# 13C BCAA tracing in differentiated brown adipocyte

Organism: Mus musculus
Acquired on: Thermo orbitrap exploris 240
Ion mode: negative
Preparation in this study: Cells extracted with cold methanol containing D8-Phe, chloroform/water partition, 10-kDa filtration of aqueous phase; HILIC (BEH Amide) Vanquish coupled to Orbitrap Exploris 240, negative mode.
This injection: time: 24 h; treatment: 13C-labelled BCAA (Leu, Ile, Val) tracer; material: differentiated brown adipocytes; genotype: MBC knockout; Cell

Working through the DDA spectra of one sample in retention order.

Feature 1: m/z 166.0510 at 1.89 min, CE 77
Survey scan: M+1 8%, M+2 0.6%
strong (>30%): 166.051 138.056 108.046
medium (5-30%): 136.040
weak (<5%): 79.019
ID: Pyridoxal, C8H9NO3, [M-H]-, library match (level 2). SMILES Cc1ncc(CO)c(C=O)c1O No standard was run, so an isomer is possible.
Peak formulas, by exact mass: 79.019: C5H3O-; 108.046: C6H6NO-; 136.040: C7H6NO2-; 138.056: C7H8NO2-; 166.051: C8H8NO3- precursor

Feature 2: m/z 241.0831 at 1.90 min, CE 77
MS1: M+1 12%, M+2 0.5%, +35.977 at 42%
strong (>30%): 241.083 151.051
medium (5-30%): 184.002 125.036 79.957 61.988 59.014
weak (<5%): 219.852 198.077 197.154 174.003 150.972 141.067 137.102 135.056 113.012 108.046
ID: Composition C10H13N2O5-; not identified further. (p = 1.00).
Peak formulas, by exact mass: 59.014: C2H3O2-; 108.046: C6H6NO-; 125.036: C5H5N2O2-; 135.056: C7H7N2O-; 141.067: C6H9N2O2-; 151.051: C7H7N2O2-; 198.077: C9H12NO4-; 241.083: C10H13N2O5- precursor

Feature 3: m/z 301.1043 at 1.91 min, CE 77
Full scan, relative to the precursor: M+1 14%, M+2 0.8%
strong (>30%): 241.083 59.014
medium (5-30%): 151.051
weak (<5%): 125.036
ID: Composition C12H17N2O7-; not identified further. Likely class: Pyrimidine nucleosides. (p = 1.00).
Peak formulas, by exact mass: 59.014: C2H3O2-; 125.036: C5H5N2O2-; 151.051: C7H7N2O2-; 241.083: C10H13N2O5-

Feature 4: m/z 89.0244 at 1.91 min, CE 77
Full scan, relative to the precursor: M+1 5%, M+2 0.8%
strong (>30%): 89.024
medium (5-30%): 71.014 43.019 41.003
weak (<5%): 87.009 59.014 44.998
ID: Composition C3H5O3-; not identified further. (p = 1.00).
Peak formulas, by exact mass: 41.003: C2HO-; 43.019: C2H3O-; 44.998: CHO2-; 59.014: C2H3O2-; 71.014: C3H3O2-; 89.024: C3H5O3- precursor

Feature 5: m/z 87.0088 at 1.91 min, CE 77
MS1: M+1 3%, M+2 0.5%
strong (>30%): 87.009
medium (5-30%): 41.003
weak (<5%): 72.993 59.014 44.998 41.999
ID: Composition C3H3O3-; not identified further. (p = 1.00).
Peak formulas, by exact mass: 41.003: C2HO-; 44.998: CHO2-; 59.014: C2H3O2-; 72.993: C2HO3-; 87.009: C3H3O3- precursor

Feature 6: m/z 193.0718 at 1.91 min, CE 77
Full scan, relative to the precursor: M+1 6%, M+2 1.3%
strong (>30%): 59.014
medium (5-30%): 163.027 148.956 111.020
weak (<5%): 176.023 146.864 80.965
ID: Composition C7H13O6-; not identified further. (p = 0.99).
Peak formulas, by exact mass: 59.014: C2H3O2-

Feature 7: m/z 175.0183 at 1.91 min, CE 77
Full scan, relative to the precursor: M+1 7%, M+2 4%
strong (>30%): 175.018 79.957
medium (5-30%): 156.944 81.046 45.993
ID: C5H7N2O3S-; most likely C5H8N2O3S as [M-H]-. No structure assigned. (p = 0.99).
Peak formulas, by exact mass: 81.046: C4H5N2-; 175.018: C5H7N2O3S- precursor
Chance of each structure for C5H8N2O3S [M-H]-: Cc1nccn1CS(=O)(=O)O (in silico) 14%; Cn1ccnc1CS(=O)(=O)O (in silico) 3%; something else 83%

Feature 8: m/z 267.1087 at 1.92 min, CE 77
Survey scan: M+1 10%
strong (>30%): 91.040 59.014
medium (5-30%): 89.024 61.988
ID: Ion formula probably C10H19O8-. (p = 0.67).
Peak formulas, by exact mass: 59.014: C2H3O2-; 89.024: C3H5O3-; 91.040: C3H7O3-

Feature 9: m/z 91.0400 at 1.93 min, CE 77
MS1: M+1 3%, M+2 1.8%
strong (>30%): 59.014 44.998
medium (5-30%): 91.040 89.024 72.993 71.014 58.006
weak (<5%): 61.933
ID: Composition C3H7O3-; not identified further. (p = 1.00).
Peak formulas, by exact mass: 44.998: CHO2-; 59.014: C2H3O2-; 91.040: C3H7O3- precursor

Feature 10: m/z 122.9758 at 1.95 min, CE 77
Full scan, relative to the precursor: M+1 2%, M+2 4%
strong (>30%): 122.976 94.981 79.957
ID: C2H3O4S-; most likely C2H4O4S as [M-H]-. No structure assigned. (p = 1.00).
Peak formulas, by exact mass: 94.981: CH3O3S-; 122.976: C2H3O4S- precursor
Chance of each structure for C2H4O4S [M-H]-: Sulfoacetaldehyde, O=CCS(=O)(=O)O 48%; oxirane-2-sulfonic acid, O=S(=O)(O)C1CO1 4%; something else 48%

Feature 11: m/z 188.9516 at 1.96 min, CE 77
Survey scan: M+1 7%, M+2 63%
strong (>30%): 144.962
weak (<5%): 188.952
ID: C7H3Cl2O2-; most likely C7H4Cl2O2 as [M-H]-. No structure assigned. (p = 0.98).
Peak formulas, by exact mass: 144.962: C6H3Cl2-; 188.952: C7H3Cl2O2- precursor
Chance of each structure for C7H4Cl2O2 [M-H]-: 2,4-Dichlorobenzoic acid, O=C(O)c1ccc(Cl)cc1Cl 21%; 3,4-dichlorobenzoic acid, O=C(O)c1ccc(Cl)c(Cl)c1 7%; 2,5-dichlorobenzoic acid, O=C(O)c1cc(Cl)ccc1Cl 7%; 2,6-dichlorobenzoic acid, O=C(O)c1c(Cl)cccc1Cl 5%; 2,3-dichlorobenzoic acid, O=C(O)c1cccc(Cl)c1Cl 3%; something else 57%

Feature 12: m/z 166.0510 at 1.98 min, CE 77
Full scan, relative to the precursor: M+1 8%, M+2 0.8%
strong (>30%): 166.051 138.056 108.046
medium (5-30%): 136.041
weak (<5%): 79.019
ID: Pyridoxal, C8H9NO3, [M-H]-, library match (level 2). SMILES Cc1ncc(CO)c(C=O)c1O A positional isomer or stereoisomer could give the same spectrum.
Peak formulas, by exact mass: 79.019: C5H3O-; 108.046: C6H6NO-; 136.041: C7H6NO2-; 138.056: C7H8NO2-; 166.051: C8H8NO3- precursor

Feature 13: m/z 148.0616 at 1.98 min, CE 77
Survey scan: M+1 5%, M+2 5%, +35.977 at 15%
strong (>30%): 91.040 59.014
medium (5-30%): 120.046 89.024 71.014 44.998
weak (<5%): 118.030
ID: C5H10NO4-; most likely C5H11NO4 as [M-H]-. No structure assigned. (p = 0.86).
Peak formulas, by exact mass: 44.998: CHO2-; 59.014: C2H3O2-; 71.014: C3H3O2-; 89.024: C3H5O3-; 91.040: C3H7O3-
Chance of each structure for C5H11NO4 [M-H]-: N-(2,3-dihydroxypropoxymethyl)formamide, O=CNCOCC(O)CO 17%; 2,3-dihydroxypropyl N-methylcarbamate, CNC(=O)OCC(O)CO 6%; 1,3-dihydroxypropan-2-yl N-methylcarbamate, CNC(=O)OC(CO)CO 6%; something else 71%

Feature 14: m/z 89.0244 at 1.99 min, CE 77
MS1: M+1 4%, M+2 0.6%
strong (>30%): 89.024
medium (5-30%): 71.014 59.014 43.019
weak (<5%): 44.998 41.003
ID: Composition C3H5O3-; not identified further. Possibly formed in the source. (p = 1.00).
Peak formulas, by exact mass: 41.003: C2HO-; 43.019: C2H3O-; 44.998: CHO2-; 59.014: C2H3O2-; 71.014: C3H3O2-; 89.024: C3H5O3- precursor

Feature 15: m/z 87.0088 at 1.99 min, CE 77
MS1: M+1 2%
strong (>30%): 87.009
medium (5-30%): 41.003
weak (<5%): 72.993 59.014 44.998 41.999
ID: Composition C3H3O3-; not identified further. Possibly formed in the source. (p = 1.00).
Peak formulas, by exact mass: 41.003: C2HO-; 44.998: CHO2-; 59.014: C2H3O2-; 72.993: C2HO3-; 87.009: C3H3O3- precursor

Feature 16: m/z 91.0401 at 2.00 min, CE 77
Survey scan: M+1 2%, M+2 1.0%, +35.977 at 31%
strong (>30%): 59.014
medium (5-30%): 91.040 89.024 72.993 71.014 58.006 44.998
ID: Composition C3H7O3-; not identified further. Likely class: Organooxygen compounds. (p = 1.00).
Peak formulas, by exact mass: 44.998: CHO2-; 59.014: C2H3O2-; 91.040: C3H7O3- precursor

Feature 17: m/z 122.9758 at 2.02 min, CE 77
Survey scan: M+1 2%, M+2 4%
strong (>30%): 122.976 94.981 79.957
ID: C2H3O4S-; most likely C2H4O4S as [M-H]-. No structure assigned. (p = 1.00).
Peak formulas, by exact mass: 94.981: CH3O3S-; 122.976: C2H3O4S- precursor
Chance of each structure for C2H4O4S [M-H]-: Sulfoacetaldehyde, O=CCS(=O)(=O)O 48%; oxirane-2-sulfonic acid, O=S(=O)(O)C1CO1 4%; something else 48%

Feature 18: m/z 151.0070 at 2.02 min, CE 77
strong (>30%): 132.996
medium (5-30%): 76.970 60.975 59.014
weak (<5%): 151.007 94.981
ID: Composition C4H7O4S-; not identified further. (p = 0.97).
Peak formulas, by exact mass: 59.014: C2H3O2-; 60.975: CHOS-; 76.970: CHO2S-; 94.981: CH3O3S-; 132.996: C4H5O3S-; 151.007: C4H7O4S- precursor
